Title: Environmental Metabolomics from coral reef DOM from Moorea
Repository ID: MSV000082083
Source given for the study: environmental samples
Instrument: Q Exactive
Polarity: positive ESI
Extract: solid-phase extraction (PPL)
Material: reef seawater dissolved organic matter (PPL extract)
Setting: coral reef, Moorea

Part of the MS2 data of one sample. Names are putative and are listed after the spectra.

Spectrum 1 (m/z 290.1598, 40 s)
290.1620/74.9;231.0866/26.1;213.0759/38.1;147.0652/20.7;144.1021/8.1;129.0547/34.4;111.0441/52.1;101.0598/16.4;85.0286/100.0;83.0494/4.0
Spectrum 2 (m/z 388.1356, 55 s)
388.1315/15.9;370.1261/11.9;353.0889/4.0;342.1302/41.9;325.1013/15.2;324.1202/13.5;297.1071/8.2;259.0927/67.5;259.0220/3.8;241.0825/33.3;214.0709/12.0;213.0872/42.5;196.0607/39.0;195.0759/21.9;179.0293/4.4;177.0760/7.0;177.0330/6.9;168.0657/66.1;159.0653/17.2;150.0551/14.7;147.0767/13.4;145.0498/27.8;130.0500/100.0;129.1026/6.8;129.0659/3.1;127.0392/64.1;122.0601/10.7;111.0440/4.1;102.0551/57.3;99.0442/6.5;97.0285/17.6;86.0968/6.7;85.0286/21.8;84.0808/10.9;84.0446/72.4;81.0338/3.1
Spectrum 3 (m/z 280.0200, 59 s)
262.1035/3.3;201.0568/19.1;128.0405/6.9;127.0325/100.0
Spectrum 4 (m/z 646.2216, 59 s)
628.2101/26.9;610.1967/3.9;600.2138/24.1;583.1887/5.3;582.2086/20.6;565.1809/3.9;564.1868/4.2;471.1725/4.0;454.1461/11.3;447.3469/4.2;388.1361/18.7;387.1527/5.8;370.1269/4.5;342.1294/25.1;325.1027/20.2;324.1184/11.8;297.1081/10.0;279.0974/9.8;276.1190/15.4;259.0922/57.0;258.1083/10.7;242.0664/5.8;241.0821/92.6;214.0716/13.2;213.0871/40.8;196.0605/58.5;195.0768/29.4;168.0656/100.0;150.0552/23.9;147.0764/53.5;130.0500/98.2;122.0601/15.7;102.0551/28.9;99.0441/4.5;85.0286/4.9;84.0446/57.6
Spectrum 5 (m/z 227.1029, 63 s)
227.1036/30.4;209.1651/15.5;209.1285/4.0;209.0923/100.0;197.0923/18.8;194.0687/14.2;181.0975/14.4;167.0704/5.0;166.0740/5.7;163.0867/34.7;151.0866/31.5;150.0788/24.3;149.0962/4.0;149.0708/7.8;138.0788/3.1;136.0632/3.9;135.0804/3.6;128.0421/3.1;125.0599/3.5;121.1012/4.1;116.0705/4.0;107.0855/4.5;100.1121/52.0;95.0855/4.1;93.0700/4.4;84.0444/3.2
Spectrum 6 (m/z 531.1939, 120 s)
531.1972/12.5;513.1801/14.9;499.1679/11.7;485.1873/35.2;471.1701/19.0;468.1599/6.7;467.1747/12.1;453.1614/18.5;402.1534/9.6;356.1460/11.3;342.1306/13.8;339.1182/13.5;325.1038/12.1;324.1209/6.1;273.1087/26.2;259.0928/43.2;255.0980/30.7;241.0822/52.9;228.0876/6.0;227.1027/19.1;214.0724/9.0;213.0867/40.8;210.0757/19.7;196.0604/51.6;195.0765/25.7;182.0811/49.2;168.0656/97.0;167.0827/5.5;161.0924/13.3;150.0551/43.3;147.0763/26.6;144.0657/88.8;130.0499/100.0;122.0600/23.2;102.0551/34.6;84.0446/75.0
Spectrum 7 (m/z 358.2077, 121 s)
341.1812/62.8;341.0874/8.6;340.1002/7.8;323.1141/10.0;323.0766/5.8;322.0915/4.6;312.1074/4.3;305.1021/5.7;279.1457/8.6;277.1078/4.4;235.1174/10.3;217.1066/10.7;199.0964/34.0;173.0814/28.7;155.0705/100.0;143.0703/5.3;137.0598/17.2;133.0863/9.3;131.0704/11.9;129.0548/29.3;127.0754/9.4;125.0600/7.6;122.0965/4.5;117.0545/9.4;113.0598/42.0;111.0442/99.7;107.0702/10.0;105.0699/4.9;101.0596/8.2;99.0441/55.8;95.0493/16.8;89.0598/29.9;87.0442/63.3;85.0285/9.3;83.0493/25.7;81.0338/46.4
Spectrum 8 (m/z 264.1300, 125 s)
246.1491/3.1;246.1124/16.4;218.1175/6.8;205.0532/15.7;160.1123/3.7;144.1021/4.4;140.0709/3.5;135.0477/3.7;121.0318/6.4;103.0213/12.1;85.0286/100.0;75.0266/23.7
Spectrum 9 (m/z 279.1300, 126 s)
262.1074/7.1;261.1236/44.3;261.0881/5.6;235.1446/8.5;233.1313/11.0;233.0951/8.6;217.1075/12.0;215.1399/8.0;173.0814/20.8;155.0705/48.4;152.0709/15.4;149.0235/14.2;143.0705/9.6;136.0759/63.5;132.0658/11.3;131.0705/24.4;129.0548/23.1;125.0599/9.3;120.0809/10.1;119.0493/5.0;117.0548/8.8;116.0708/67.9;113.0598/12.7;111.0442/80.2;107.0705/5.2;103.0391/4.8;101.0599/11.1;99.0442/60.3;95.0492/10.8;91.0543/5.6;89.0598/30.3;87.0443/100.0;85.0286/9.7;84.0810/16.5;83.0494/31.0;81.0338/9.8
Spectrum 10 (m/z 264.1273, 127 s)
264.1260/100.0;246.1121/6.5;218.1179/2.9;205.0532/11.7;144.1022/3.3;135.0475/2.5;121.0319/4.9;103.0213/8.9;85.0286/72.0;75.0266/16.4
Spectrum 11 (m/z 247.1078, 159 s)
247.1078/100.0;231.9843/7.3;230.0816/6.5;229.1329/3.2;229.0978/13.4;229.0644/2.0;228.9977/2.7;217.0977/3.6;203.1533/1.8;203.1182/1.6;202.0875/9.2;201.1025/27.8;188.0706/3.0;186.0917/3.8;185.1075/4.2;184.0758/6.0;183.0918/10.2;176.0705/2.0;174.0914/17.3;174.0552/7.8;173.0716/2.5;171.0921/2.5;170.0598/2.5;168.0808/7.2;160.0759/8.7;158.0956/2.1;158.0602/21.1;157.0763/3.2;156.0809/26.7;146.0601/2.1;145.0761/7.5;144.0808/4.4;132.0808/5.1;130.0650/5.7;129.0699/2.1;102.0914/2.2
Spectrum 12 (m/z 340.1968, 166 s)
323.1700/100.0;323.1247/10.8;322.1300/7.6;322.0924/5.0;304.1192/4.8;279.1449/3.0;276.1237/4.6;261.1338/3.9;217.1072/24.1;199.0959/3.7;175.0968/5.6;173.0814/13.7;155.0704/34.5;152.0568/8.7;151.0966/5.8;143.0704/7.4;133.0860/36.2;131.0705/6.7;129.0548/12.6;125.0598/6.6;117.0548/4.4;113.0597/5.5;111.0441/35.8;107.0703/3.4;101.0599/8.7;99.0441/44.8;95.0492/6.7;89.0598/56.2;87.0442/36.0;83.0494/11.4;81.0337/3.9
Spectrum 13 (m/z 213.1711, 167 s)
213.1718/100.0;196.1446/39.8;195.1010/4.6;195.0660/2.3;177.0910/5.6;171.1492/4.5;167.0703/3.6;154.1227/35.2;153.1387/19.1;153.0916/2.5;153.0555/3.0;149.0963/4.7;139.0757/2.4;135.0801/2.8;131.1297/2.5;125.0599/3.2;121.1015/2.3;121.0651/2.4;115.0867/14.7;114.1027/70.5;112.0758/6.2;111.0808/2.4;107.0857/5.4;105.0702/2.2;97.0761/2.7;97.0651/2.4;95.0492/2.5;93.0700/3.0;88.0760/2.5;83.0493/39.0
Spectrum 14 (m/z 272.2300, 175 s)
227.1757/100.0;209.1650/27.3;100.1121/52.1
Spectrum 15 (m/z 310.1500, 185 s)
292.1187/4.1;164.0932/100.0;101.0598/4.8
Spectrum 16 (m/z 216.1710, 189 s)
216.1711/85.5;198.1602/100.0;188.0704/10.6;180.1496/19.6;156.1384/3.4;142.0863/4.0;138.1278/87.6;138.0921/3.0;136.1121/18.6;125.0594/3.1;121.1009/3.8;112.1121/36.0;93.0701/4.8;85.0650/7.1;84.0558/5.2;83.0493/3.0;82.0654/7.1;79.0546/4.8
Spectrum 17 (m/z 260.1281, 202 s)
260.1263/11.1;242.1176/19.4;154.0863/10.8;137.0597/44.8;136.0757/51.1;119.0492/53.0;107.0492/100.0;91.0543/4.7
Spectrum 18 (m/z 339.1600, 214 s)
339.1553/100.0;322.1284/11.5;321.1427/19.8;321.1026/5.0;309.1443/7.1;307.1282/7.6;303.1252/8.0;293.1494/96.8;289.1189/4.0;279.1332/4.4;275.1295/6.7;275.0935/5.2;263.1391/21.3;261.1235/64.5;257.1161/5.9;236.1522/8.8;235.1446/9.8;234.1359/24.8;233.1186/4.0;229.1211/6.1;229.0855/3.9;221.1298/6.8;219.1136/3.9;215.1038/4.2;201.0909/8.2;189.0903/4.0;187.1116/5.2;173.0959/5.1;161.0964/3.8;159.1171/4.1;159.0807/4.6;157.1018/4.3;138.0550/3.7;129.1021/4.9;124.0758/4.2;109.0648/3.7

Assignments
1 (290.1598): [M+H]+ of CAR 6:1;O2, C13H23NO6; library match, given at the level the spectrum supports. The places of the oxygens and of any double bond are not determined.
Assigned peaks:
  83.0494 C5H7O+
  85.0286 C4H5O2+
  101.0598 C5H9O2+
  111.0441 C6H7O2+
  129.0547 C6H9O3+
  144.1021 C7H14NO2+
  213.0759 C10H13O5+
  231.0866 C10H15O6+
  290.1620 precursor
2 (388.1356): Composition C15H22N3O9+; not identified further.
Assigned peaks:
  84.0446 C4H6NO+
  84.0808 C5H10N+
  85.0286 C4H5O2+
  86.0968 C5H12N+
  97.0285 C5H5O2+
  99.0442 C5H7O2+
  102.0551 C4H8NO2+
  111.0440 C6H7O2+
  122.0601 C7H8NO+
  127.0392 C6H7O3+
  129.1026 C6H13N2O+
  130.0500 C5H8NO3+
  145.0498 C6H9O4+
  147.0767 C5H11N2O3+
  150.0551 C8H8NO2+
  159.0653 C7H11O4+
  168.0657 C8H10NO3+
  177.0760 C7H13O5+
  179.0293 C4H7N2O6+
  195.0759 C9H11N2O3+
  196.0607 C9H10NO4+
  213.0872 C9H13N2O4+
  214.0709 C9H12NO5+
  241.0825 C10H13N2O5+
  259.0927 C10H15N2O6+
  324.1202 C14H18N3O6+
  342.1302 C14H20N3O7+
  370.1261 C15H20N3O8+
  388.1315 precursor
3 (280.0200): No confident match or formula.
4 (646.2216): Likely formula C25H35N5O15 ([M+H]+, ion C25H36N5O15+). Estimated probability 0.95.
Assigned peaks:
  84.0446 C4H6NO+
  85.0286 C4H5O2+
  99.0441 C5H7O2+
  102.0551 C4H8NO2+
  122.0601 C7H8NO+
  130.0500 C5H8NO3+
  147.0764 C5H11N2O3+
  150.0552 C8H8NO2+
  168.0656 C8H10NO3+
  195.0768 C9H11N2O3+
  196.0605 C9H10NO4+
  213.0871 C9H13N2O4+
  241.0821 C10H13N2O5+
  242.0664 C10H12NO6+
  258.1083 C10H16N3O5+
  259.0922 C10H15N2O6+
  276.1190 C10H18N3O6+
  279.0974 C13H15N2O5+
  297.1081 C13H17N2O6+
  324.1184 C14H18N3O6+
  325.1027 C14H17N2O7+
  342.1294 C14H20N3O7+
  388.1361 C15H22N3O9+
  454.1461 C19H24N3O10+
  583.1887 C24H31N4O13+
  600.2138 C24H34N5O13+
  628.2101 C25H34N5O14+
5 (227.1029): Likely formula C10H14N2O4 ([M+H]+, ion C10H15N2O4+).
Assigned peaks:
  93.0700 C7H9+
  95.0855 C7H11+
  107.0855 C8H11+
  116.0705 C5H10NO2+
  121.1012 C9H13+
  149.0708 C8H9N2O+
  150.0788 C8H10N2O+•
  151.0866 C8H11N2O+
  163.0867 C9H11N2O+
  167.0704 C9H11O3+
  181.0975 C9H13N2O2+
  194.0687 C9H10N2O3+•
  197.0923 C9H13N2O3+
  209.0923 C10H13N2O3+
  227.1036 precursor
6 (531.1939): Likely formula C21H30N4O12 ([M+H]+, ion C21H31N4O12+).
Assigned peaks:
  84.0446 C4H6NO+
  102.0551 C4H8NO2+
  122.0600 C7H8NO+
  130.0499 C5H8NO3+
  144.0657 C6H10NO3+
  147.0763 C5H11N2O3+
  150.0551 C8H8NO2+
  161.0924 C6H13N2O3+
  168.0656 C8H10NO3+
  182.0811 C9H12NO3+
  195.0765 C9H11N2O3+
  196.0604 C9H10NO4+
  210.0757 C10H12NO4+
  213.0867 C9H13N2O4+
  227.1027 C10H15N2O4+
  228.0876 C10H14NO5+
  241.0822 C10H13N2O5+
  255.0980 C11H15N2O5+
  259.0928 C10H15N2O6+
  273.1087 C11H17N2O6+
  325.1038 C14H17N2O7+
  339.1182 C15H19N2O7+
  342.1306 C14H20N3O7+
  356.1460 C15H22N3O7+
  453.1614 C19H25N4O9+
  467.1747 C17H29N3O12+•
  468.1599 C20H26N3O10+
  485.1873 C20H29N4O10+
  499.1679 C20H27N4O11+
  531.1972 precursor
7 (358.2077): Likely formula C14H28O9 ([M+NH4]+, ion C14H32NO9+). Estimated probability 0.98.
Assigned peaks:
  81.0338 C5H5O+
  83.0493 C5H7O+
  85.0285 C4H5O2+
  87.0442 C4H7O2+
  89.0598 C4H9O2+
  95.0493 C6H7O+
  99.0441 C5H7O2+
  101.0596 C5H9O2+
  105.0699 C8H9+
  107.0702 C4H11O3+
  111.0442 C6H7O2+
  113.0598 C6H9O2+
  117.0545 C5H9O3+
  125.0600 C7H9O2+
  127.0754 C7H11O2+
  129.0548 C6H9O3+
  131.0704 C6H11O3+
  133.0863 C6H13O3+
  137.0598 C8H9O2+
  143.0703 C7H11O3+
  155.0705 C8H11O3+
  173.0814 C8H13O4+
  341.1812 C14H29O9+
8 (264.1300): Unknown.
9 (279.1300): Unknown.
10 (264.1273): Composition C11H22NO4S+; not identified further.
Assigned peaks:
  75.0266 C3H7S+
  85.0286 C4H5O2+
  103.0213 C4H7OS+
  121.0319 C4H9O2S+
  144.1022 C7H14NO2+
  205.0532 C8H13O4S+
  264.1260 precursor
11 (247.1078): Composition C13H15N2O3+; not identified further. Estimated probability 0.99.
Assigned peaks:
  129.0699 C10H9+
  130.0650 C9H8N+
  132.0808 C9H10N+
  144.0808 C10H10N+
  145.0761 C9H9N2+
  146.0601 C9H8NO+
  156.0809 C11H10N+
  157.0763 C10H9N2+
  158.0602 C10H8NO+
  158.0956 C11H12N+
  160.0759 C10H10NO+
  168.0808 C12H10N+
  170.0598 C11H8NO+
  171.0921 C11H11N2+
  173.0716 C10H9N2O+
  174.0552 C10H8NO2+
  174.0914 C11H12NO+
  176.0705 C10H10NO2+
  183.0918 C12H11N2+
  184.0758 C12H10NO+
  185.1075 C12H13N2+
  186.0917 C12H12NO+
  188.0706 C11H10NO2+
  201.1025 C12H13N2O+
  203.1182 C12H15N2O+
  217.0977 C12H13N2O2+
  229.0978 C13H13N2O2+
  230.0816 C13H12NO3+
  247.1078 precursor
12 (340.1968): Likely formula C14H26O8 ([M+NH4]+, ion C14H30NO8+).
Structure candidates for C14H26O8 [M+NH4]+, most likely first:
  0.44 OCCOCCOCCOCCOC1COC2C(O)COC12
  0.56 none of these
Assigned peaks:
  83.0494 C5H7O+
  87.0442 C4H7O2+
  89.0598 C4H9O2+
  95.0492 C6H7O+
  99.0441 C5H7O2+
  101.0599 C5H9O2+
  111.0441 C6H7O2+
  113.0597 C6H9O2+
  117.0548 C5H9O3+
  125.0598 C7H9O2+
  129.0548 C6H9O3+
  131.0705 C6H11O3+
  133.0860 C6H13O3+
  143.0704 C7H11O3+
  151.0966 C6H15O4+
  155.0704 C8H11O3+
  173.0814 C8H13O4+
  175.0968 C8H15O4+
  323.1700 C14H27O8+
13 (213.1711): Level 3: related to the [M+H]+ ion of a known compound, CCCCCCC(=O)NCCCCN=C(N)N, with -C2H6 (-30.0470 Da). 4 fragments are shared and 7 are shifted. So [M+H]+ of C10H20N4O. The link is tentative.
Assigned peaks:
  83.0493 C5H7O+
  97.0761 C5H9N2+
  112.0758 C6H10NO+
  114.1027 C5H12N3+
  115.0867 C5H11N2O+
  153.1387 C9H17N2+
  154.1227 C9H16NO+
  171.1492 C9H19N2O+
  196.1446 C10H18N3O+
  213.1718 precursor
14 (272.2300): No confident match or formula.
15 (310.1500): Composition C13H20N5O4+; not identified further.
Assigned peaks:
  101.0598 C5H9O2+
  164.0932 C7H10N5+
16 (216.1710): Tentative composition C10H22N3O2+.
Assigned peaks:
  79.0546 C6H7+
  82.0654 C5H8N+
  84.0558 C3H6N3+
  85.0650 C5H9O+
  93.0701 C7H9+
  112.1121 C7H14N+
  136.1121 C9H14N+
  138.1278 C9H16N+
  142.0863 C7H12NO2+
  180.1496 C10H18N3+
  198.1602 C10H20N3O+
  216.1711 precursor
17 (260.1281): Composition C15H18NO3+; not identified further.
Assigned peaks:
  91.0543 C7H7+
  107.0492 C7H7O+
  119.0492 C8H7O+
  136.0757 C8H10NO+
  137.0597 C8H9O2+
  154.0863 C8H12NO2+
  242.1176 C15H16NO2+
  260.1263 precursor
18 (339.1600): Unassigned.
